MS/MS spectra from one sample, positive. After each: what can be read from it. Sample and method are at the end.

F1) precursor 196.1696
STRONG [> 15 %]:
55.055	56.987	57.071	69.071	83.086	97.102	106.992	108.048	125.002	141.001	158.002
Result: The ion is C12H22NO+. (p = 0.99). RT 691 s.
Fragment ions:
55.055 C4H7+
57.071 C4H9+
69.071 C5H9+
83.086 C6H11+
97.102 C7H13+

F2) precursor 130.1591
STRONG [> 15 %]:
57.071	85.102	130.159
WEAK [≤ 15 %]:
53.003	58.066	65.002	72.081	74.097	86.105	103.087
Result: The ion is C8H20N+. Likely class: Organonitrogen compounds. (p = 0.97). RT 700 s.
Fragment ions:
57.071 C4H9+
58.066 C3H8N+
72.081 C4H10N+
74.097 C4H12N+
85.102 C6H13+
130.159 C8H20N+ (precursor)

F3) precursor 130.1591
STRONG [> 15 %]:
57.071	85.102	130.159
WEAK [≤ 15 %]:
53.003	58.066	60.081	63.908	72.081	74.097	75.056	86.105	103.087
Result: The ion is C8H20N+. Likely class: Organonitrogen compounds. (p = 0.97). RT 703 s.
Fragment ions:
57.071 C4H9+
58.066 C3H8N+
72.081 C4H10N+
74.097 C4H12N+
85.102 C6H13+
130.159 C8H20N+ (precursor)

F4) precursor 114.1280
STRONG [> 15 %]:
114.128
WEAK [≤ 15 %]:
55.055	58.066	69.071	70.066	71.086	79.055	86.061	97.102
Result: C7H16N+; most likely C7H15N as [M+H]+. No structure assigned. (p = 0.99). RT 697 s.
Possible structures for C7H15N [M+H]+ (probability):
Azocane, C1CCCNCCC1 (0.10)
2,6-Dimethylpiperidine, CC1CCCC(C)N1 (0.04)
hept-6-en-1-amine, C=CCCCCCN (0.03)
N-ethenyl-3-methylbutan-1-amine, C=CNCCC(C)C (0.03)
none of these (0.80)
Fragment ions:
55.055 C4H7+
58.066 C3H8N+
69.071 C5H9+
70.066 C4H8N+
71.086 C5H11+
97.102 C7H13+
114.128 C7H16N+ (precursor)

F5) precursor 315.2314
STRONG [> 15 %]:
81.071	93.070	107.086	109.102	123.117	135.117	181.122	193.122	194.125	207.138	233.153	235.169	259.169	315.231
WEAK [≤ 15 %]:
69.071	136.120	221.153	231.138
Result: C21H31O2+; most likely C21H30O2 as [M+H]+. No structure assigned. (p = 0.95). RT 706 s.
Possible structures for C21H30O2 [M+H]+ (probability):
delta9-Tetrahydrocannabinol, CCCCCc1cc(O)c2c(c1)OC(C)(C)C1CCC(C)=CC21 (0.21)
Cannabidiol, C=C(C)C1CCC(C)=CC1c1c(O)cc(CCCCC)cc1O (0.19)
Isotetrahydrocannabinol, C=C(C)C1CCC2(C)CC1c1c(O)cc(CCCCC)cc1O2 (0.04)
C=C(C)C1CCC=C(C)C1c1c(O)cc(CCCCC)cc1O (0.04)
CC=CC1CCC(C)=CC1c1c(O)cc(CCCCC)cc1O (0.04)
none of these (0.48)
Fragment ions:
69.071 C5H9+
81.071 C6H9+
93.070 C7H9+
107.086 C8H11+
109.102 C8H13+
123.117 C9H15+
135.117 C10H15+
181.122 C11H17O2+
193.122 C12H17O2+
207.138 C13H19O2+
221.153 C14H21O2+
231.138 C15H19O2+
233.153 C15H21O2+
235.169 C15H23O2+
259.169 C17H23O2+
315.231 C21H31O2+ (precursor)

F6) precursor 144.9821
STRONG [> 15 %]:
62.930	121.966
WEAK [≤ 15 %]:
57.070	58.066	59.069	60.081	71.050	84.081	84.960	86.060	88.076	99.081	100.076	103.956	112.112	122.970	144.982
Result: Unknown. RT 700 s.

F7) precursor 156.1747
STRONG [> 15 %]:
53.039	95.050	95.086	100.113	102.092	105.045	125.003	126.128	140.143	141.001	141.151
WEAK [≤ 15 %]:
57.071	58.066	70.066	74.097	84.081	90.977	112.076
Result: The ion is C10H22N+. (p = 0.98). RT 710 s.
Fragment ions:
53.039 C4H5+
57.071 C4H9+
58.066 C3H8N+
70.066 C4H8N+
74.097 C4H12N+
84.081 C5H10N+
100.113 C6H14N+
126.128 C8H16N+
140.143 C9H18N+

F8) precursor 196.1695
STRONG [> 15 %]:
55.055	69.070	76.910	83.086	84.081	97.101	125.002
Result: The ion is C12H22NO+. (p = 1.00). RT 710 s.
Fragment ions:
55.055 C4H7+
69.070 C5H9+
83.086 C6H11+
84.081 C5H10N+
97.101 C7H13+

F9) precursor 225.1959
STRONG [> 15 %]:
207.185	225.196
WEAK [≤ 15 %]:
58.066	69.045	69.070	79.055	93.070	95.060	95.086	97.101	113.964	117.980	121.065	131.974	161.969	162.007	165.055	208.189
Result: C13H25N2O+; most likely C13H24N2O as [M+H]+. No structure assigned. (p = 0.96). RT 700 s.
Possible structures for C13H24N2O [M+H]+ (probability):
1-(1H-imidazol-2-yl)decan-1-ol, CCCCCCCCCC(O)c1ncc[nH]1 (0.36)
1-(1H-imidazol-2-yl)decan-2-ol, CCCCCCCCC(O)Cc1ncc[nH]1 (0.12)
CCCCCCCCCC(O)c1cnc[nH]1 (in silico) (0.04)
none of these (0.48)
Fragment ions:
58.066 C3H8N+
69.045 C3H5N2+
93.070 C7H9+
95.060 C5H7N2+
121.065 C8H9O+
207.185 C13H23N2+
225.196 C13H25N2O+ (precursor)

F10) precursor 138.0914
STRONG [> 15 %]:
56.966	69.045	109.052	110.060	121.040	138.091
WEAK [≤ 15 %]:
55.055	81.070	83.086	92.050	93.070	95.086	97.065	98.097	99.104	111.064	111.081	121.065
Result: C8H12NO+; most likely C8H11NO as [M+H]+. No structure assigned. (p = 0.95). RT 701 s.
Possible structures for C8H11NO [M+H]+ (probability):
4-(ethylamino)phenol, CCNc1ccc(O)cc1 (0.15)
none of these (0.85)
Fragment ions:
81.070 C6H9+
93.070 C7H9+
95.086 C7H11+
109.052 C6H7NO+•
110.060 C6H8NO+
121.065 C8H9O+
138.091 C8H12NO+ (precursor)

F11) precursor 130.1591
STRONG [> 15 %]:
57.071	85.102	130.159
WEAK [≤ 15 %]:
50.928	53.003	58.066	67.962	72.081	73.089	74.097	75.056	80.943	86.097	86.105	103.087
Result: The ion is C8H20N+. Likely class: Organonitrogen compounds. (p = 0.97). RT 693 s.
Fragment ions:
57.071 C4H9+
58.066 C3H8N+
72.081 C4H10N+
74.097 C4H12N+
85.102 C6H13+
130.159 C8H20N+ (precursor)

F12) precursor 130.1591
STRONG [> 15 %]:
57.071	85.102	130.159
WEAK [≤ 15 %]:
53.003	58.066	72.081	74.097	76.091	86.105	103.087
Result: The ion is C8H20N+. Likely class: Organonitrogen compounds. (p = 0.97). RT 710 s.
Fragment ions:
57.071 C4H9+
58.066 C3H8N+
72.081 C4H10N+
74.097 C4H12N+
85.102 C6H13+
130.159 C8H20N+ (precursor)

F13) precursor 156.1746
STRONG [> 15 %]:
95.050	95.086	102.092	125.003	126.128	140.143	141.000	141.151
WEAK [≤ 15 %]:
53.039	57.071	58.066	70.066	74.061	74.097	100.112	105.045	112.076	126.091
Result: The ion is C10H22N+. (p = 0.98). RT 700 s.
Fragment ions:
53.039 C4H5+
57.071 C4H9+
58.066 C3H8N+
70.066 C4H8N+
74.097 C4H12N+
100.112 C6H14N+
126.128 C8H16N+
140.143 C9H18N+

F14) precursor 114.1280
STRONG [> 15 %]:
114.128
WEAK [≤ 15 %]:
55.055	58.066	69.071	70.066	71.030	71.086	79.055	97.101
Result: C7H16N+; most likely C7H15N as [M+H]+. No structure assigned. (p = 0.99). RT 708 s.
Possible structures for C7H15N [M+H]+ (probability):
Azocane, C1CCCNCCC1 (0.10)
2,6-Dimethylpiperidine, CC1CCCC(C)N1 (0.04)
hept-6-en-1-amine, C=CCCCCCN (0.03)
N-ethenyl-3-methylbutan-1-amine, C=CNCCC(C)C (0.03)
none of these (0.80)
Fragment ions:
55.055 C4H7+
58.066 C3H8N+
69.071 C5H9+
70.066 C4H8N+
71.086 C5H11+
97.101 C7H13+
114.128 C7H16N+ (precursor)

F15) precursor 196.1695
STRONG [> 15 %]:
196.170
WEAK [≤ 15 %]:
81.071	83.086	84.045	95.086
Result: C12H22NO+; most likely C12H21NO as [M+H]+. No structure assigned. (p = 0.91). RT 693 s.
Possible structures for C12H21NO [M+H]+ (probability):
Cornifronin A, CCCCC(C)C=C(C)C=CC(N)=O (0.07)
2-ethenyl-6-hexyl-5,6-dihydro-4H-1,3-oxazine, C=CC1=NCCC(CCCCCC)O1 (0.04)
none of these (0.89)
Fragment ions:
81.071 C6H9+
83.086 C6H11+
84.045 C4H6NO+
95.086 C7H11+
196.170 C12H22NO+ (precursor)

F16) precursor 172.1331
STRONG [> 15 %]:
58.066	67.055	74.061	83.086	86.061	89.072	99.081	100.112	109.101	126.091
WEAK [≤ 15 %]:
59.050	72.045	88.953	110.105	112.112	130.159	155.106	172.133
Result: The ion is C9H18NO2+. (p = 1.00). RT 709 s.
Fragment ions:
59.050 C3H7O+
67.055 C5H7+
83.086 C6H11+
99.081 C6H11O+
109.101 C8H13+
155.106 C9H15O2+
172.133 C9H18NO2+ (precursor)

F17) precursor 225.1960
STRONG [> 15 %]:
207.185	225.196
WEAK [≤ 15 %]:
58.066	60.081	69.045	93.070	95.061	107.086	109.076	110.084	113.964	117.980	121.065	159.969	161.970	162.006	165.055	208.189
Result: C13H25N2O+; most likely C13H24N2O as [M+H]+. No structure assigned. (p = 0.96). RT 709 s.
Possible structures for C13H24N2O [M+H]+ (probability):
1-(1H-imidazol-2-yl)decan-1-ol, CCCCCCCCCC(O)c1ncc[nH]1 (0.36)
1-(1H-imidazol-2-yl)decan-2-ol, CCCCCCCCC(O)Cc1ncc[nH]1 (0.12)
CCCCCCCCCC(O)c1cnc[nH]1 (in silico) (0.04)
none of these (0.48)
Fragment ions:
58.066 C3H8N+
69.045 C3H5N2+
93.070 C7H9+
95.061 C5H7N2+
207.185 C13H23N2+
225.196 C13H25N2O+ (precursor)

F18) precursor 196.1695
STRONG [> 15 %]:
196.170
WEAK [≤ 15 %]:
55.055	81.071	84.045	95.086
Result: The ion is C12H22NO+. (p = 1.00). RT 702 s.
Fragment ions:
55.055 C4H7+
81.071 C6H9+
84.045 C4H6NO+
95.086 C7H11+
196.170 C12H22NO+ (precursor)

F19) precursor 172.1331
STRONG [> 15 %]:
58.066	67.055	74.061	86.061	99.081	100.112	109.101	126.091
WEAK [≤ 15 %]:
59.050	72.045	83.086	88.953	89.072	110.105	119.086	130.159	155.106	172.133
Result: The ion is C9H18NO2+. (p = 1.00). RT 699 s.
Fragment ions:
59.050 C3H7O+
67.055 C5H7+
83.086 C6H11+
99.081 C6H11O+
109.101 C8H13+
119.086 C9H11+
155.106 C9H15O2+
172.133 C9H18NO2+ (precursor)

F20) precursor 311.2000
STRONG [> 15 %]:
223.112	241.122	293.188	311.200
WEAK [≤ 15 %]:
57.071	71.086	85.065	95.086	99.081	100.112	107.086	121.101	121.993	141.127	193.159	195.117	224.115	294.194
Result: The ion is C21H27O2+. Likely class: Benzopyrans. (p = 1.00). RT 705 s.
Fragment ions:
57.071 C4H9+
71.086 C5H11+
85.065 C5H9O+
99.081 C6H11O+
141.127 C9H17O+
193.159 C13H21O+
195.117 C15H15+
223.112 C16H15O+
241.122 C16H17O2+
311.200 C21H27O2+ (precursor)

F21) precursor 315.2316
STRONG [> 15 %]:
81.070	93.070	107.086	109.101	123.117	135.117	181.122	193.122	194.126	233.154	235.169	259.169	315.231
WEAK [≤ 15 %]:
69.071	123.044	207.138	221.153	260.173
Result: C21H31O2+; most likely C21H30O2 as [M+H]+. No structure assigned. (p = 0.95). RT 696 s.
Possible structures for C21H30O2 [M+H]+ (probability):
delta9-Tetrahydrocannabinol, CCCCCc1cc(O)c2c(c1)OC(C)(C)C1CCC(C)=CC21 (0.21)
Cannabidiol, C=C(C)C1CCC(C)=CC1c1c(O)cc(CCCCC)cc1O (0.19)
Isotetrahydrocannabinol, C=C(C)C1CCC2(C)CC1c1c(O)cc(CCCCC)cc1O2 (0.04)
C=C(C)C1CCC=C(C)C1c1c(O)cc(CCCCC)cc1O (0.04)
CC=CC1CCC(C)=CC1c1c(O)cc(CCCCC)cc1O (0.04)
none of these (0.48)
Fragment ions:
69.071 C5H9+
81.070 C6H9+
93.070 C7H9+
107.086 C8H11+
109.101 C8H13+
123.044 C7H7O2+
123.117 C9H15+
135.117 C10H15+
181.122 C11H17O2+
193.122 C12H17O2+
207.138 C13H19O2+
221.153 C14H21O2+
233.154 C15H21O2+
235.169 C15H23O2+
259.169 C17H23O2+
315.231 C21H31O2+ (precursor)

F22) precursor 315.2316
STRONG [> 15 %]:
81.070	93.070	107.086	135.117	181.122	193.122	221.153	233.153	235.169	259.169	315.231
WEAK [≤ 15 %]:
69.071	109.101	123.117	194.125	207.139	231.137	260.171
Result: C21H31O2+; most likely C21H30O2 as [M+H]+. No structure assigned. (p = 0.95). RT 692 s.
Possible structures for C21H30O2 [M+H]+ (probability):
delta9-Tetrahydrocannabinol, CCCCCc1cc(O)c2c(c1)OC(C)(C)C1CCC(C)=CC21 (0.21)
Cannabidiol, C=C(C)C1CCC(C)=CC1c1c(O)cc(CCCCC)cc1O (0.19)
Isotetrahydrocannabinol, C=C(C)C1CCC2(C)CC1c1c(O)cc(CCCCC)cc1O2 (0.04)
C=C(C)C1CCC=C(C)C1c1c(O)cc(CCCCC)cc1O (0.04)
CC=CC1CCC(C)=CC1c1c(O)cc(CCCCC)cc1O (0.04)
none of these (0.48)
Fragment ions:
69.071 C5H9+
81.070 C6H9+
93.070 C7H9+
107.086 C8H11+
109.101 C8H13+
123.117 C9H15+
135.117 C10H15+
181.122 C11H17O2+
193.122 C12H17O2+
207.139 C13H19O2+
221.153 C14H21O2+
231.137 C15H19O2+
233.153 C15H21O2+
235.169 C15H23O2+
259.169 C17H23O2+
315.231 C21H31O2+ (precursor)

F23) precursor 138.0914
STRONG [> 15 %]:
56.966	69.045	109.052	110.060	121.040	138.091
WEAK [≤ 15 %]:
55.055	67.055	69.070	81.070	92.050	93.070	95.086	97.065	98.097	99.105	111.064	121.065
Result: C8H12NO+; most likely C8H11NO as [M+H]+. No structure assigned. (p = 0.95). RT 692 s.
Possible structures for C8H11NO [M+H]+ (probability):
4-(ethylamino)phenol, CCNc1ccc(O)cc1 (0.15)
none of these (0.85)
Fragment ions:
81.070 C6H9+
93.070 C7H9+
95.086 C7H11+
97.065 C6H9O+
109.052 C6H7NO+•
110.060 C6H8NO+
121.065 C8H9O+
138.091 C8H12NO+ (precursor)

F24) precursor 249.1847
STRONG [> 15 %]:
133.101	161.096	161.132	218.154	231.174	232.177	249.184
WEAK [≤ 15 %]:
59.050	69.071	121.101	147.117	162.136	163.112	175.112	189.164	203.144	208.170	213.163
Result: C16H25O2+; most likely C16H24O2 as [M+H]+. No structure assigned. (p = 0.94). RT 707 s.
Possible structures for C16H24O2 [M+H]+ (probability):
C=C1CC2(C)CC3C(C(C)(C)O)CC(C)(C2=O)C13 (0.19)
CCC(C)=C1CC2(C)C(=C(C)C1=O)CCCC2O (0.07)
CC1=C2CC3CC(CO)C(C)C2(CC1=O)C3(C)C (0.05)
CC1(C)CCCC2(C)C1=CC(=O)C1(C)OCCC21 (0.04)
C=C1CC2(CC=C1C)C(C)(C)CCC(=O)C2(C)O (0.03)
none of these (0.62)
Fragment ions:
59.050 C3H7O+
69.071 C5H9+
121.101 C9H13+
133.101 C10H13+
147.117 C11H15+
161.096 C11H13O+
161.132 C12H17+
163.112 C11H15O+
175.112 C12H15O+
189.164 C14H21+
231.174 C16H23O+
249.184 C16H25O2+ (precursor)

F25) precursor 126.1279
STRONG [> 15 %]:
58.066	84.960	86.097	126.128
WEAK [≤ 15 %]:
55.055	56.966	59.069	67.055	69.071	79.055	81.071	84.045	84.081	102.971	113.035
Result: The ion is C8H16N+. Possibly formed in the source. (p = 0.98). RT 698 s.
Fragment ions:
58.066 C3H8N+
86.097 C5H12N+
126.128 C8H16N+ (precursor)

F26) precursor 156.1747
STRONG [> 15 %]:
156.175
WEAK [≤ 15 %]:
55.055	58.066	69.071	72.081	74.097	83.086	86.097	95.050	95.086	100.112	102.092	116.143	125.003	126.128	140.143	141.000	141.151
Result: The ion is C10H22N+. (p = 1.00). RT 698 s.
Possible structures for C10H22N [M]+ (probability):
1,1,4,4-tetramethylazepan-1-ium, CC1(C)CCC[N+](C)(C)CC1 (0.10)
1,1,2,2,3,3-hexamethylpyrrolidin-1-ium, CC1(C)CC[N+](C)(C)C1(C)C (0.04)
none of these (0.86)
Fragment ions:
55.055 C4H7+
58.066 C3H8N+
69.071 C5H9+
72.081 C4H10N+
74.097 C4H12N+
83.086 C6H11+
86.097 C5H12N+
100.112 C6H14N+
116.143 C7H18N+
126.128 C8H16N+
140.143 C9H18N+
156.175 C10H22N+ (precursor)

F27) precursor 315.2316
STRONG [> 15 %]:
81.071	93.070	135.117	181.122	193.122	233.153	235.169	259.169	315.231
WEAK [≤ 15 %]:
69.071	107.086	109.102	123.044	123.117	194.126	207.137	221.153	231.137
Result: C21H31O2+; most likely C21H30O2 as [M+H]+. No structure assigned. (p = 0.95). RT 702 s.
Possible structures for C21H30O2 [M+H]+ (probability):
delta9-Tetrahydrocannabinol, CCCCCc1cc(O)c2c(c1)OC(C)(C)C1CCC(C)=CC21 (0.21)
Cannabidiol, C=C(C)C1CCC(C)=CC1c1c(O)cc(CCCCC)cc1O (0.19)
Isotetrahydrocannabinol, C=C(C)C1CCC2(C)CC1c1c(O)cc(CCCCC)cc1O2 (0.04)
C=C(C)C1CCC=C(C)C1c1c(O)cc(CCCCC)cc1O (0.04)
CC=CC1CCC(C)=CC1c1c(O)cc(CCCCC)cc1O (0.04)
none of these (0.48)
Fragment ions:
69.071 C5H9+
81.071 C6H9+
93.070 C7H9+
107.086 C8H11+
109.102 C8H13+
123.044 C7H7O2+
123.117 C9H15+
135.117 C10H15+
181.122 C11H17O2+
193.122 C12H17O2+
207.137 C13H19O2+
221.153 C14H21O2+
231.137 C15H19O2+
233.153 C15H21O2+
235.169 C15H23O2+
259.169 C17H23O2+
315.231 C21H31O2+ (precursor)

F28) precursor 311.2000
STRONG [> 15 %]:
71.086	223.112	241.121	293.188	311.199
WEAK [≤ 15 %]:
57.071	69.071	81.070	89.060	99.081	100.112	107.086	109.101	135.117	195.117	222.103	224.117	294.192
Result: Cannabinol, CCCCCc1cc(O)c2c(c1)OC(C)(C)c1ccc(C)cc1-2 or a close isomer (C21H26O2, [M+H]+). Likely class: Benzopyrans. (p = 0.96). RT 692 s.
Possible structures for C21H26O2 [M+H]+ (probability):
Cannabinol, CCCCCc1cc(O)c2c(c1)OC(C)(C)c1ccc(C)cc1-2 (0.36)
Cannabinodiol, C=C(C)c1ccc(C)cc1-c1c(O)cc(CCCCC)cc1O (0.05)
6,6,10-trimethyl-3-pentylbenzo[c]chromen-1-ol, CCCCCc1cc(O)c2c(c1)OC(C)(C)c1cccc(C)c1-2 (0.04)
none of these (0.55)
Fragment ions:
57.071 C4H9+
69.071 C5H9+
71.086 C5H11+
81.070 C6H9+
99.081 C6H11O+
107.086 C8H11+
109.101 C8H13+
135.117 C10H15+
195.117 C15H15+
223.112 C16H15O+
311.199 C21H27O2+ (precursor)

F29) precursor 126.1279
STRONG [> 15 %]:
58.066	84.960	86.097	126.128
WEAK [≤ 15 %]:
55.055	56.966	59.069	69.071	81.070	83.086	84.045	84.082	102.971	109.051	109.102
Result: The ion is C8H16N+. Possibly formed in the source. (p = 0.98). RT 708 s.
Fragment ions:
58.066 C3H8N+
86.097 C5H12N+
126.128 C8H16N+ (precursor)

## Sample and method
Source given for the study: Water
Preparation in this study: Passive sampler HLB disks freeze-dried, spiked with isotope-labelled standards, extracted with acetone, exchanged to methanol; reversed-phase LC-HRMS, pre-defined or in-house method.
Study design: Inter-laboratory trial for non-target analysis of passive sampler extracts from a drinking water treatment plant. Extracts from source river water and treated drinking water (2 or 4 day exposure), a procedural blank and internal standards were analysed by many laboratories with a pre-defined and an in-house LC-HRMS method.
Method: in-house method, reversed-phase LC-HRMS
Material: river water passive sampler extract
Tags: Network
